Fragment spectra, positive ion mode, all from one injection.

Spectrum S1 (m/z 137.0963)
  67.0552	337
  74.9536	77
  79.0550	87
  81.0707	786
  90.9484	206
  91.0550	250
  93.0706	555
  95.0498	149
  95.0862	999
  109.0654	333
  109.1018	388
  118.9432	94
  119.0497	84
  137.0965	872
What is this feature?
Ion formula C9H13O+; adduct and structure open. (p = 1.00). Retention 821 s.
Peak assignments: 67.0552 = C5H7+ (loss of C4H6O); 79.0550 = C6H7+ (loss of C3H6O); 81.0707 = C6H9+ (loss of C3H4O); 91.0550 = C7H7+ (loss of C2H6O); 93.0706 = C7H9+ (loss of C2H4O); 95.0498 = C6H7O+ (loss of C3H6); 95.0862 = C7H11+ (loss of C2H2O); 109.0654 = C7H9O+ (loss of C2H4); 109.1018 = C8H13+ (loss of CO); 137.0965 = precursor

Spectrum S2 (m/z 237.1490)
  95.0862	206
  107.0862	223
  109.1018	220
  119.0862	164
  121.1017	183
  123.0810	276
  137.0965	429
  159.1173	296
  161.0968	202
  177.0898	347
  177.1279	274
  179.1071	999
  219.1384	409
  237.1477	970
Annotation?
Unknown. Retention 822 s.

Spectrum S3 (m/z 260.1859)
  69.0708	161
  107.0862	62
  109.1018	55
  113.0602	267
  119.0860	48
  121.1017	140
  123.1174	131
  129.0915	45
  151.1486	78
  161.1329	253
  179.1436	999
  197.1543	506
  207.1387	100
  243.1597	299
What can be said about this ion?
Ion formula C13H26NO4+; adduct and structure open. (p = 1.00). Retention 822 s.
Peak assignments: 69.0708 = C5H9+; 107.0862 = C8H11+; 109.1018 = C8H13+; 113.0602 = C6H9O2+; 119.0860 = C9H11+; 121.1017 = C9H13+; 123.1174 = C9H15+; 129.0915 = C7H13O2+; 151.1486 = C11H19+; 161.1329 = C12H17+ (loss of CH9NO4); 179.1436 = C12H19O+ (loss of CH7NO3); 197.1543 = C12H21O2+ (loss of CH5NO2); 207.1387 = C13H19O2+ (loss of 2 H2O + NH3); 243.1597 = C13H23O4+ (loss of NH3)

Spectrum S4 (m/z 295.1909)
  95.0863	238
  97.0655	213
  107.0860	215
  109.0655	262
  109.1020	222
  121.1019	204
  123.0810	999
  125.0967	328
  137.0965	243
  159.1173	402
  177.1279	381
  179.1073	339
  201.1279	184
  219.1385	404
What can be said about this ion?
Ion formula C17H27O4+; adduct and structure open. (p = 0.99). Retention 824 s.
Peak assignments: 95.0863 = C7H11+; 97.0655 = C6H9O+; 107.0860 = C8H11+; 109.0655 = C7H9O+; 109.1020 = C8H13+; 121.1019 = C9H13+; 123.0810 = C8H11O+; 125.0967 = C8H13O+; 137.0965 = C9H13O+; 159.1173 = C12H15+; 177.1279 = C12H17O+; 179.1073 = C11H15O2+; 201.1279 = C14H17O+ (loss of C3H10O3); 219.1385 = C14H19O2+ (loss of C3H8O2)

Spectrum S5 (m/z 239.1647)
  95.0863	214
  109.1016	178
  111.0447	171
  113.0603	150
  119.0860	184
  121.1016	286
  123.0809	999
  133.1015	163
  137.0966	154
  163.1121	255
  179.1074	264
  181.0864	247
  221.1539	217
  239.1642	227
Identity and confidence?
Ion formula C14H23O3+; adduct and structure open. (p = 1.00). Retention 824 s.
Peak assignments: 95.0863 = C7H11+; 109.1016 = C8H13+; 111.0447 = C6H7O2+; 113.0603 = C6H9O2+; 119.0860 = C9H11+; 121.1016 = C9H13+; 123.0809 = C8H11O+; 133.1015 = C10H13+; 137.0966 = C9H13O+; 163.1121 = C11H15O+ (loss of C3H8O2); 179.1074 = C11H15O2+ (loss of C3H8O); 181.0864 = C10H13O3+ (loss of C4H10); 221.1539 = C14H21O2+ (loss of H2O); 239.1642 = precursor

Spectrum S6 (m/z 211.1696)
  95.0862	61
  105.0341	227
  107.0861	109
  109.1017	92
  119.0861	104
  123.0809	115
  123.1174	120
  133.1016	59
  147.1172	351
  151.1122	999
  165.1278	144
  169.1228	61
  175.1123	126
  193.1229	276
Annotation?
Ion C13H23O2+, likely [M+H]+ of C13H22O2; structure open. (p = 0.85). Retention 825 s.
Peak assignments: 95.0862 = C7H11+; 107.0861 = C8H11+; 109.1017 = C8H13+; 123.0809 = C8H11O+ (loss of C5H12O); 123.1174 = C9H15+ (loss of C4H8O2); 133.1016 = C10H13+ (loss of C3H10O2); 147.1172 = C11H15+ (loss of C2H8O2); 151.1122 = C10H15O+ (loss of C3H8O); 165.1278 = C11H17O+ (loss of C2H6O); 169.1228 = C10H17O2+ (loss of C3H6)

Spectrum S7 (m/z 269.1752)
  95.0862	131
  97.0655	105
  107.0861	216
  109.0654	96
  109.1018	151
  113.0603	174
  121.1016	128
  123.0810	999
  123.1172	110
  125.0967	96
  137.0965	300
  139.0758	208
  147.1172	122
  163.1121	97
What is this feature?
Ion formula C15H25O4+; adduct and structure open. (p = 1.00). Retention 829 s.
Peak assignments: 95.0862 = C7H11+; 97.0655 = C6H9O+; 107.0861 = C8H11+; 109.0654 = C7H9O+; 109.1018 = C8H13+; 113.0603 = C6H9O2+; 121.1016 = C9H13+; 123.0810 = C8H11O+; 123.1172 = C9H15+; 125.0967 = C8H13O+; 137.0965 = C9H13O+; 139.0758 = C8H11O2+; 147.1172 = C11H15+; 163.1121 = C11H15O+

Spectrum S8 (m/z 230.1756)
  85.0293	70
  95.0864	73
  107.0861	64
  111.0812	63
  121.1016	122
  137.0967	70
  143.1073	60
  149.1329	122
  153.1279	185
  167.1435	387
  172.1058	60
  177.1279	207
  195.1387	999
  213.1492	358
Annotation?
Ion C12H24NO3+, likely [M+NH4]+ of C12H20O3; structure open. (p = 0.96). Retention 833 s.
Peak assignments: 85.0293 = C4H5O2+; 95.0864 = C7H11+; 107.0861 = C8H11+; 111.0812 = C7H11O+; 121.1016 = C9H13+; 137.0967 = C9H13O+ (loss of C3H11NO2); 143.1073 = C8H15O2+ (loss of C4H9NO); 149.1329 = C11H17+ (loss of CH7NO3); 153.1279 = C10H17O+ (loss of C2H7NO2); 167.1435 = C11H19O+ (loss of CH5NO2); 177.1279 = C12H17O+ (loss of 2 H2O + NH3); 195.1387 = C12H19O2+ (loss of H2O + NH3); 213.1492 = C12H21O3+ (loss of NH3)

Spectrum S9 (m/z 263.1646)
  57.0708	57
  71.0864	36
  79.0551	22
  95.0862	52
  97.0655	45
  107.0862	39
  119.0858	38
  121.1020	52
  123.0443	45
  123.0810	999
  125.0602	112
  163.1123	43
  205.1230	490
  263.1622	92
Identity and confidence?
Ion formula C16H23O3+; adduct and structure open. Another ion of the same compound would help confirm this. (p = 0.97). Retention 834 s.
Peak assignments: 57.0708 = C4H9+; 95.0862 = C7H11+; 97.0655 = C6H9O+; 121.1020 = C9H13+; 123.0443 = C7H7O2+; 123.0810 = C8H11O+; 125.0602 = C7H9O2+; 163.1123 = C11H15O+; 205.1230 = C13H17O2+ (loss of C3H6O)

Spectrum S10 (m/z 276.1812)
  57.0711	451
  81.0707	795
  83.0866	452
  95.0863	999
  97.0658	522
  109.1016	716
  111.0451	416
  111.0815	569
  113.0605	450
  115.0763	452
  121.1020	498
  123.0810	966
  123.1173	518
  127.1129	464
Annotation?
Ion C13H26NO5+, likely [M+NH4]+ of C13H22O5; structure open. (p = 0.94). Retention 835 s.
Peak assignments: 57.0711 = C4H9+; 81.0707 = C6H9+; 83.0866 = C6H11+; 95.0863 = C7H11+; 97.0658 = C6H9O+; 109.1016 = C8H13+; 111.0451 = C6H7O2+; 111.0815 = C7H11O+; 113.0605 = C6H9O2+; 115.0763 = C6H11O2+; 121.1020 = C9H13+; 123.0810 = C8H11O+; 123.1173 = C9H15+; 127.1129 = C8H15O+

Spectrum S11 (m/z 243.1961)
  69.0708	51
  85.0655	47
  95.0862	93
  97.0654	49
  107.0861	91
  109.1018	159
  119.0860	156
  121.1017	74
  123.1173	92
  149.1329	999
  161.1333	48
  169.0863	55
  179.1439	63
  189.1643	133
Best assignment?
Ion C14H27O3+, likely [M+H]+ of C14H26O3; structure open. (p = 0.95). Retention 839 s.
Peak assignments: 69.0708 = C5H9+; 85.0655 = C5H9O+; 95.0862 = C7H11+; 97.0654 = C6H9O+; 107.0861 = C8H11+; 109.1018 = C8H13+; 119.0860 = C9H11+; 121.1017 = C9H13+; 123.1173 = C9H15+; 149.1329 = C11H17+ (loss of C3H10O3); 161.1333 = C12H17+ (loss of C2H10O3); 179.1439 = C12H19O+ (loss of C2H8O2); 189.1643 = C14H21+ (loss of 3 H2O)

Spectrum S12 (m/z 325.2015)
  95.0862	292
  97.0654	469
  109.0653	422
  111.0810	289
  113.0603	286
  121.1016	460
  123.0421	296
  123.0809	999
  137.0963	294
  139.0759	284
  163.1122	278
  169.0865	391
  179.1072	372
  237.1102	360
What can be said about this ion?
Ion formula C18H29O5+; adduct and structure open. (p = 0.99). Retention 841 s.
Peak assignments: 95.0862 = C7H11+; 97.0654 = C6H9O+; 109.0653 = C7H9O+; 111.0810 = C7H11O+; 113.0603 = C6H9O2+; 121.1016 = C9H13+; 123.0809 = C8H11O+; 137.0963 = C9H13O+; 139.0759 = C8H11O2+; 163.1122 = C11H15O+; 169.0865 = C9H13O3+; 179.1072 = C11H15O2+

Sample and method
Source given for the study: C57BL/6
MS platform: Q-Exactive
Preparation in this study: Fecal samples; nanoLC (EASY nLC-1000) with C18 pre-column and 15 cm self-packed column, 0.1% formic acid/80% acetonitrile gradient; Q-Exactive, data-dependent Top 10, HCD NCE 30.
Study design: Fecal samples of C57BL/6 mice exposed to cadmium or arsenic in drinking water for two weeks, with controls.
Method: nanoLC Q-Exactive positive DDA
Study: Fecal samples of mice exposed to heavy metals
